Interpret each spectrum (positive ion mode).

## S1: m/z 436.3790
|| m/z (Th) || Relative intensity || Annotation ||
|| 95.0856 || 32 || C7H11+ ||
|| 109.1013 || 173 || C8H13+ ||
|| 111.1168 || 24 ||  ||
|| 119.0856 || 34 ||  ||
|| 136.1121 || 26 ||  ||
|| 137.0961 || 53 || C9H13O+ ||
|| 154.1227 || 936 || C9H16NO+ ||
|| 172.1333 || 999 || C9H18NO2+ ||
|| 418.3683 || 39 ||  ||
|| 436.3791 || 24 || precursor ||
Assignment: Level 3: related to FA 18:1 amide of gamma-aminobutyric acid, with +C5H8 (+68.0626 Da). 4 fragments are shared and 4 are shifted. Ion C27H50NO3+, neutral C27H49NO3. The link is tentative. It comes off at 11.5 min.

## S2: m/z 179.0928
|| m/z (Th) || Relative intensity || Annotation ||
|| 81.0450 || 51 || C4H5N2+ (C4H6N2O lost) ||
|| 83.0606 || 28 ||  ||
|| 95.0605 || 221 || C5H7N2+ (C3H4N2O lost) ||
|| 96.0558 || 42 || C4H6N3+ (C4H5NO lost) ||
|| 97.0398 || 38 ||  ||
|| 97.0762 || 53 || C5H9N2+ (C3H2N2O lost) ||
|| 110.0713 || 46 || C5H8N3+ (C3H3NO lost) ||
|| 111.0919 || 25 ||  ||
|| 120.0558 || 52 || C6H6N3+ (C2H5NO lost) ||
|| 121.0760 || 30 ||  ||
|| 122.0714 || 31 ||  ||
|| 124.0868 || 25 ||  ||
|| 136.0869 || 50 || C7H10N3+ (HNCO lost) ||
|| 137.0823 || 999 || C6H9N4+ (C2H2O lost) ||
|| 138.0667 || 52 || C6H8N3O+ (C2H3N lost) ||
|| 138.0869 || 22 ||  ||
|| 138.1026 || 70 ||  ||
|| 161.0822 || 51 || C8H9N4+ (H2O lost) ||
|| 162.0861 || 23 ||  ||
|| 162.1030 || 62 ||  ||
|| 179.0930 || 246 || precursor ||
Assignment: Composition C8H11N4O+; not identified further. Confidence 0.96. It comes off at 11.4 min.

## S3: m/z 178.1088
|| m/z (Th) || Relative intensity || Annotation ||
|| 81.0449 || 27 ||  ||
|| 83.0603 || 32 ||  ||
|| 84.0555 || 32 ||  ||
|| 86.0236 || 33 ||  ||
|| 93.0446 || 22 ||  ||
|| 94.0400 || 21 ||  ||
|| 94.0524 || 34 ||  ||
|| 94.0653 || 26 ||  ||
|| 95.0605 || 307 || C5H7N2+ (C3H5N3 lost) ||
|| 96.0558 || 228 || C4H6N3+ (C4H6N2 lost) ||
|| 97.0761 || 27 ||  ||
|| 98.0710 || 32 ||  ||
|| 108.0554 || 33 ||  ||
|| 109.0762 || 56 || C6H9N2+ (C2H3N3 lost) ||
|| 110.0714 || 338 || C5H8N3+ (C3H4N2 lost) ||
|| 111.0790 || 43 ||  ||
|| 111.0918 || 29 ||  ||
|| 112.0868 || 52 || C5H10N3+ (C3H2N2 lost) ||
|| 119.0600 || 35 ||  ||
|| 120.0558 || 161 || C6H6N3+ (C2H6N2 lost) ||
|| 121.0634 || 34 ||  ||
|| 122.0715 || 60 || C6H8N3+ (C2H4N2 lost) ||
|| 124.0866 || 42 || C6H10N3+ (C2H2N2 lost) ||
|| 134.0711 || 41 || C7H8N3+ (CH4N2 lost) ||
|| 135.0667 || 64 || C6H7N4+ (C2H5N lost) ||
|| 136.0744 || 90 ||  ||
|| 136.0866 || 368 || C7H10N3+ (CH2N2 lost) ||
|| 137.0823 || 999 || C6H9N4+ (C2H3N lost) ||
|| 138.0664 || 36 ||  ||
|| 138.0896 || 41 ||  ||
|| 149.0820 || 31 ||  ||
|| 151.0978 || 73 || C7H11N4+ (HCN lost) ||
|| 154.0970 || 42 ||  ||
|| 161.0824 || 649 || C8H9N4+ (NH3 lost) ||
|| 163.0972 || 20 ||  ||
|| 178.1085 || 722 || precursor ||
Assignment: Composition C8H12N5+; not identified further. Confidence 1.00. It comes off at 11.3 min.

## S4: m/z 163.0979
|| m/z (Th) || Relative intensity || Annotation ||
|| 81.0450 || 347 || C4H5N2+ (C4H6N2 lost) ||
|| 82.0528 || 330 ||  ||
|| 95.0605 || 102 || C5H7N2+ (C3H4N2 lost) ||
|| 97.0761 || 169 || C5H9N2+ (C3H2N2 lost) ||
|| 98.0714 || 28 ||  ||
|| 120.0556 || 25 ||  ||
|| 121.0761 || 44 || C7H9N2+ (CH2N2 lost) ||
|| 122.0714 || 999 || C6H8N3+ (C2H3N lost) ||
|| 123.0791 || 346 || C6H9N3+• ||
|| 136.0870 || 408 || C7H10N3+ (HCN lost) ||
|| 140.0819 || 147 ||  ||
|| 146.0714 || 25 ||  ||
|| 163.0980 || 955 || precursor ||
Assignment: Composition C8H11N4+; not identified further. Confidence 1.00. It comes off at 11.4 min.

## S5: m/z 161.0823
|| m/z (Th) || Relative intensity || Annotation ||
|| 79.0293 || 141 || C4H3N2+ (C4H6N2 lost) ||
|| 93.0449 || 179 || C5H5N2+ (C3H4N2 lost) ||
|| 95.0603 || 35 || C5H7N2+ (C3H2N2 lost) ||
|| 96.0445 || 38 ||  ||
|| 107.0604 || 26 ||  ||
|| 108.0556 || 20 ||  ||
|| 111.0552 || 18 ||  ||
|| 119.0606 || 33 ||  ||
|| 120.0558 || 641 || C6H6N3+ (C2H3N lost) ||
|| 121.0636 || 877 || C6H7N3+• ||
|| 134.0715 || 138 || C7H8N3+ (HCN lost) ||
|| 138.0662 || 127 ||  ||
|| 161.0824 || 999 || precursor ||
Assignment: Composition C8H9N4+; not identified further. Confidence 1.00. It comes off at 11.3 min.

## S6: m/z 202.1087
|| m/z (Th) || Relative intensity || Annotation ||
|| 79.0293 || 98 || C4H3N2+ ||
|| 93.0448 || 79 || C5H5N2+ ||
|| 119.0601 || 23 ||  ||
|| 120.0558 || 176 || C6H6N3+ (C4H6N2 lost) ||
|| 121.0637 || 51 ||  ||
|| 134.0713 || 57 || C7H8N3+ (C3H4N2 lost) ||
|| 136.0873 || 31 ||  ||
|| 150.0663 || 20 ||  ||
|| 161.0823 || 999 || C8H9N4+ (C2H3N lost) ||
|| 162.0901 || 47 ||  ||
|| 175.0980 || 40 ||  ||
|| 179.0929 || 173 ||  ||
|| 202.1088 || 394 || precursor ||
Assignment: Composition C10H12N5+; not identified further. Confidence 0.99. It comes off at 11.5 min.

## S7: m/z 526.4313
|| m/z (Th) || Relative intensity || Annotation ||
|| 87.0442 || 26 ||  ||
|| 89.0598 || 999 ||  ||
|| 133.0860 || 725 ||  ||
|| 177.1123 || 181 ||  ||
|| 221.1382 || 27 ||  ||
|| 239.1494 || 45 || C10H23O6+ ||
|| 283.1748 || 38 ||  ||
|| 327.2016 || 466 || C14H31O8+ ||
Assignment: C27H60NO8+; most likely C27H56O8 as [M+NH4]+. No structure assigned. Confidence 0.99. It comes off at 11.1 min.
Structure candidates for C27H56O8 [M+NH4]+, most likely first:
- 0.19 CCCCCCCCCCCCCOCCOCCOCCOCCOCCOCCOCCO
- 0.10 CCCCCCCCCCCC(C)OCCOCCOCCOCCOCCOCCOCCO (in silico)
- 0.71 none of these

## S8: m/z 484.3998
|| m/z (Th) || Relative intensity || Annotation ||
|| 81.0704 || 124 || C6H9+ ||
|| 83.0857 || 97 || C6H11+ ||
|| 85.0655 || 61 || C5H9O+ ||
|| 85.1013 || 87 || C6H13+ ||
|| 93.0702 || 60 || C7H9+ ||
|| 95.0856 || 169 || C7H11+ ||
|| 97.1016 || 55 || C7H13+ ||
|| 98.9123 || 54 ||  ||
|| 99.0205 || 50 ||  ||
|| 109.1012 || 612 || C8H13+ ||
|| 111.1168 || 59 || C8H15+ ||
|| 119.0855 || 75 || C9H11+ ||
|| 133.1011 || 70 || C10H13+ ||
|| 137.0961 || 95 || C9H13O+ ||
|| 147.1175 || 93 || C11H15+ ||
|| 155.1067 || 533 || C9H15O2+ ||
|| 172.1334 || 999 || C9H18NO2+ ||
|| 173.1173 || 714 || C9H17O3+ ||
|| 200.1650 || 90 || C11H22NO2+ ||
|| 219.1739 || 63 || C15H23O+ ||
|| 229.1799 || 406 || C13H25O3+ ||
|| 238.2169 || 69 || C15H28NO+ ||
|| 245.2260 || 77 || C18H29+ ||
|| 257.2108 || 62 || C15H29O3+ ||
|| 263.2371 || 108 || C18H31O+ ||
|| 298.2753 || 60 || C18H36NO2+ ||
|| 299.2588 || 70 || C18H35O3+ ||
|| 308.7523 || 50 ||  ||
|| 474.4732 || 56 ||  ||
Assignment: Tentative composition C28H54NO5+. Confidence 0.90. It comes off at 11.6 min.

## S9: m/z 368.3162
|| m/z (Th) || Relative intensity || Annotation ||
|| 86.0966 || 148 || C5H12N+ ||
|| 95.0857 || 28 ||  ||
|| 109.1015 || 100 || C8H13+ ||
|| 137.0965 || 31 ||  ||
|| 154.1229 || 627 || C9H16NO+ ||
|| 186.1491 || 999 || C10H20NO2+ ||
|| 224.1998 || 21 ||  ||
|| 240.1961 || 270 || C14H26NO2+ ||
Assignment: C22H42NO3+; most likely C22H41NO3 as [M+H]+. No structure assigned. Confidence 0.96. It comes off at 11.2 min.

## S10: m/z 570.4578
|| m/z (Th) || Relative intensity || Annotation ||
|| 87.0443 || 43 || C4H7O2+ ||
|| 89.0599 || 999 || C4H9O2+ ||
|| 133.0860 || 673 || C6H13O3+ ||
|| 177.1123 || 198 || C8H17O4+ ||
|| 221.1383 || 26 ||  ||
|| 283.1755 || 32 ||  ||
|| 327.2017 || 30 ||  ||
|| 371.2280 || 298 || C16H35O9+ ||
Assignment: C29H64NO9+; most likely C29H60O9 as [M+NH4]+. No structure assigned. Class: Organooxygen compounds. Confidence 0.96. It comes off at 11.1 min.
Structure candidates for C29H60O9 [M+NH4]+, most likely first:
- 0.26 CCCCCCCCCCCC(C)OCCOCCOCCOCCOCCOCCOCCOCCO
- 0.14 CCCCCCCCCCCCCOCCOCCOCCOCCOCCOCCOCCOCCO
- 0.04 CCCCCCCCCCC(CC)OCCOCCOCCOCCOCCOCCOCCOCCO (in silico)
- 0.03 CCCCCCC(CCCCCC)OCCOCCOCCOCCOCCOCCOCCOCCO (in silico)
- 0.53 none of these

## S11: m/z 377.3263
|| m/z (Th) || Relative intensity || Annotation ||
|| 85.1014 || 47 || C6H13+ ||
|| 89.0599 || 999 ||  ||
|| 107.0705 || 71 || C4H11O3+ ||
|| 123.0808 || 44 || C8H11O+ ||
|| 124.8723 || 22 ||  ||
|| 133.0860 || 522 ||  ||
|| 147.1174 || 24 ||  ||
|| 151.0964 || 109 || C6H15O4+ ||
|| 161.1332 || 22 ||  ||
|| 177.1123 || 96 ||  ||
|| 187.1130 || 22 ||  ||
|| 195.1229 || 569 || C8H19O5+ ||
Assignment: C21H45O5+; most likely C21H44O5 as [M+H]+. No structure assigned. Confidence 0.97. It comes off at 11.1 min.
Structure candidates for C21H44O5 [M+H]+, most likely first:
- 0.46 2-[2-[2-(2-tridecoxyethoxy)ethoxy]ethoxy]ethanol, CCCCCCCCCCCCCOCCOCCOCCOCCO
- 0.03 2-[2-[2-[2-(11-methyldodecoxy)ethoxy]ethoxy]ethoxy]ethanol, CC(C)CCCCCCCCCCOCCOCCOCCOCCO
- 0.51 none of these

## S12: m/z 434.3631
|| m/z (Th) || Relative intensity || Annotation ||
|| 79.0546 || 20 ||  ||
|| 81.0701 || 79 || C6H9+ ||
|| 83.0858 || 22 ||  ||
|| 91.0541 || 30 ||  ||
|| 93.0700 || 44 || C7H9+ ||
|| 95.0856 || 91 || C7H11+ ||
|| 97.1012 || 22 ||  ||
|| 103.0753 || 21 ||  ||
|| 107.0857 || 28 ||  ||
|| 109.1012 || 166 || C8H13+ ||
|| 111.1170 || 29 ||  ||
|| 119.0855 || 52 || C9H11+ ||
|| 121.1010 || 29 ||  ||
|| 123.1166 || 22 ||  ||
|| 133.1013 || 28 ||  ||
|| 135.1167 || 27 ||  ||
|| 136.1121 || 22 ||  ||
|| 137.0961 || 60 || C9H13O+ ||
|| 145.1011 || 23 ||  ||
|| 147.1168 || 22 ||  ||
|| 154.1227 || 796 || C9H16NO+ ||
|| 156.1384 || 105 || C9H18NO+ ||
|| 159.1173 || 20 ||  ||
|| 161.1324 || 25 ||  ||
|| 172.1333 || 999 || C9H18NO2+ ||
|| 185.1173 || 45 || C10H17O3+ ||
|| 199.1328 || 144 || C11H19O3+ ||
|| 213.1486 || 370 || C12H21O3+ ||
|| 398.3420 || 128 || C27H44NO+ (2 H2O lost) ||
|| 399.3264 || 46 || C27H43O2+ (H2O + NH3 lost) ||
|| 416.3524 || 201 || C27H46NO2+ (H2O lost) ||
|| 434.3630 || 414 || precursor ||
Assignment: Composition C27H48NO3+; not identified further. Confidence 0.99. It comes off at 11.2 min.

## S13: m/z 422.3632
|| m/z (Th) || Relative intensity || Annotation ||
|| 81.0700 || 25 ||  ||
|| 95.0857 || 218 || C7H11+ ||
|| 97.1013 || 125 || C7H13+ ||
|| 122.0967 || 28 ||  ||
|| 123.0807 || 33 ||  ||
|| 140.1071 || 999 || C8H14NO+ ||
|| 158.1178 || 843 || C8H16NO2+ ||
|| 158.1525 || 23 ||  ||
|| 422.3619 || 39 || precursor ||
Assignment: C26H48NO3+; most likely C26H47NO3 as [M+H]+. No structure assigned. Confidence 0.81. It comes off at 11.4 min.

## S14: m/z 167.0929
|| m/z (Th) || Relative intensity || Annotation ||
|| 109.0761 || 36 ||  ||
|| 124.0870 || 30 ||  ||
|| 125.0823 || 999 || C5H9N4+ (C2H2O lost) ||
|| 150.1027 || 58 ||  ||
|| 167.0928 || 131 || precursor ||
Assignment: C7H11N4O+; most likely C7H10N4O as [M+H]+. No structure assigned. Confidence 0.95. It comes off at 11.2 min.
Structure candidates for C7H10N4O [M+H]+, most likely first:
- 0.06 CC(=O)Nc1nc(C)nc(C)n1 (in silico)
- 0.05 CC(=O)Nc1nnc(C)c(C)n1 (in silico)
- 0.04 N-[6-(methylamino)pyrimidin-4-yl]acetamide, CNc1cc(NC(C)=O)ncn1
- 0.85 none of these

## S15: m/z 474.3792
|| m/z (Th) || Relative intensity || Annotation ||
|| 109.1016 || 86 || C8H13+ ||
|| 133.1015 || 64 || C10H13+ ||
|| 140.9071 || 62 ||  ||
|| 151.1124 || 77 || C10H15O+ ||
|| 199.1329 || 999 || C11H19O3+ ||
|| 219.1732 || 92 ||  ||
|| 257.2117 || 174 || C15H29O3+ ||
|| 275.1858 || 145 || C14H27O5+ ||
Assignment: Tentative composition C26H52NO6+. Confidence 0.89. It comes off at 11.3 min.

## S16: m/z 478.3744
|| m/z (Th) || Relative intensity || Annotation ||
|| 75.0444 || 90 || C3H7O2+ ||
|| 81.0701 || 21 ||  ||
|| 95.0856 || 27 ||  ||
|| 99.0441 || 26 ||  ||
|| 101.0600 || 27 ||  ||
|| 103.0754 || 116 || C5H11O2+ ||
|| 109.1013 || 136 || C8H13+ ||
|| 119.0854 || 23 ||  ||
|| 121.0860 || 74 || C5H13O3+ ||
|| 121.1007 || 26 ||  ||
|| 137.0958 || 20 ||  ||
|| 139.1118 || 79 || C9H15O+ ||
|| 155.1068 || 55 || C9H15O2+ ||
|| 173.1174 || 64 || C9H17O3+ ||
|| 181.1225 || 43 || C11H17O2+ ||
|| 183.1382 || 63 || C11H19O2+ ||
|| 199.1330 || 999 || C11H19O3+ ||
|| 201.1485 || 50 || C11H21O3+ ||
|| 213.1488 || 62 || C12H21O3+ ||
|| 229.1437 || 176 || C12H21O4+ ||
|| 257.1749 || 29 ||  ||
|| 273.1699 || 210 ||  ||
|| 275.1856 || 24 ||  ||
|| 341.2689 || 46 ||  ||
|| 385.2953 || 169 || C22H41O5+ (C3H11NO2 lost) ||
Assignment: C25H52NO7+; most likely C25H48O7 as [M+NH4]+. No structure assigned. Confidence 0.93. It comes off at 11.2 min.

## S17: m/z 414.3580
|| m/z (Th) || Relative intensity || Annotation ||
|| 75.0444 || 148 || C3H7O2+ ||
|| 81.0701 || 94 || C6H9+ ||
|| 83.0857 || 95 || C6H11+ ||
|| 93.0699 || 43 || C7H9+ ||
|| 95.0856 || 234 || C7H11+ ||
|| 97.0650 || 39 ||  ||
|| 97.1013 || 104 || C7H13+ ||
|| 107.0854 || 27 ||  ||
|| 109.1013 || 150 || C8H13+ ||
|| 111.0805 || 48 || C7H11O+ ||
|| 119.0855 || 50 || C9H11+ ||
|| 121.1014 || 55 || C9H13+ ||
|| 133.1012 || 73 || C10H13+ ||
|| 135.1169 || 38 ||  ||
|| 137.0962 || 28 ||  ||
|| 147.1169 || 48 || C11H15+ ||
|| 149.1325 || 27 ||  ||
|| 151.1485 || 44 || C11H19+ ||
|| 175.1483 || 311 || C13H19+ ||
|| 177.1638 || 45 || C13H21+ ||
|| 193.1589 || 177 || C13H21O+ ||
|| 195.1741 || 40 ||  ||
|| 210.1854 || 999 || C13H24NO+ ||
|| 211.1692 || 88 || C13H23O2+ ||
|| 212.2011 || 100 || C13H26NO+ ||
|| 228.1960 || 461 || C13H26NO2+ ||
|| 229.1803 || 30 ||  ||
|| 230.2112 || 23 ||  ||
|| 285.2061 || 39 ||  ||
|| 302.2333 || 21 ||  ||
|| 414.3576 || 31 || precursor ||
Assignment: Tentative composition C24H48NO4+. Confidence 0.85. It comes off at 11.3 min.

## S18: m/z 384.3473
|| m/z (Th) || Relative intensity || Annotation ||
|| 81.0701 || 197 || C6H9+ ||
|| 83.0857 || 215 || C6H11+ ||
|| 85.1013 || 60 || C6H13+ ||
|| 93.0698 || 60 || C7H9+ ||
|| 95.0856 || 191 || C7H11+ ||
|| 97.0650 || 79 || C6H9O+ ||
|| 97.1013 || 307 || C7H13+ ||
|| 100.0755 || 57 || C5H10NO+ ||
|| 107.0855 || 80 || C8H11+ ||
|| 109.1014 || 158 || C8H13+ ||
|| 111.0803 || 79 || C7H11O+ ||
|| 111.1168 || 159 || C8H15+ ||
|| 114.0911 || 114 || C6H12NO+ ||
|| 121.1011 || 148 || C9H13+ ||
|| 123.1166 || 93 || C9H15+ ||
|| 125.0960 || 44 || C8H13O+ ||
|| 125.1322 || 53 || C9H17+ ||
|| 128.1069 || 72 || C7H14NO+ ||
|| 135.1169 || 183 || C10H15+ ||
|| 137.1328 || 60 || C10H17+ ||
|| 139.1119 || 60 || C9H15O+ ||
|| 142.1228 || 43 || C8H16NO+ ||
|| 149.1328 || 125 || C11H17+ ||
|| 153.1273 || 36 ||  ||
|| 156.1380 || 48 || C9H18NO+ ||
|| 163.1485 || 91 || C12H19+ ||
|| 184.1703 || 42 || C11H22NO+ ||
|| 205.1951 || 34 ||  ||
|| 212.2005 || 31 ||  ||
|| 240.2317 || 95 || C15H30NO+ ||
|| 254.2474 || 32 ||  ||
|| 256.2271 || 58 || C15H30NO2+ ||
|| 303.3047 || 263 || C22H39+ (CH7NO3 lost) ||
|| 321.3158 || 307 || C22H41O+ (CH5NO2 lost) ||
|| 338.3419 || 999 || C22H44NO+ (CH2O2 lost) ||
|| 343.1318 || 560 ||  ||
Assignment: C23H46NO3+; most likely C23H45NO3 as [M+H]+. No structure assigned. Confidence 0.96. It comes off at 11.5 min.
Structure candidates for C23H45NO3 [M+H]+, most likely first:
- 0.14 23-amino-23-oxotricosanoic acid, NC(=O)CCCCCCCCCCCCCCCCCCCCCC(=O)O
- 0.86 none of these

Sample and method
Source given for the study: environmental samples
Instrument: Q Exactive
Material: reef water dissolved organic matter
Setting: coral reef
Title: Moorea2021 Diel PearlJam Recharge
Accession: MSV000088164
